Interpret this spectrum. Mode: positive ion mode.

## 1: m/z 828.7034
[828.702, 999] <C52H94NO6+ (precursor)>,[810.768, 303],[573.484, 131],[561.484, 119],[507.442, 78] <C32H59O4+>,[571.469, 77],[811.677, 70],[599.505, 63] <C39H67O4+>,[601.515, 62],[521.450, 55],[519.437, 48],[236.236, 47] <C16H30N+>,[264.271, 45],[533.453, 45],[557.453, 41],[530.528, 38] <C36H68NO+>,[545.453, 37],[509.453, 34],[589.514, 33],[826.049, 31],[531.437, 29],[569.453, 26]
Call: Lipid: TG 49:5 (C52H90O6, [M+NH4]+). Retention time: 9.7 min.

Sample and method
Source given for the study: Homo sapiens/Rattus norvegicus
Method: QTOF positive mode
Project: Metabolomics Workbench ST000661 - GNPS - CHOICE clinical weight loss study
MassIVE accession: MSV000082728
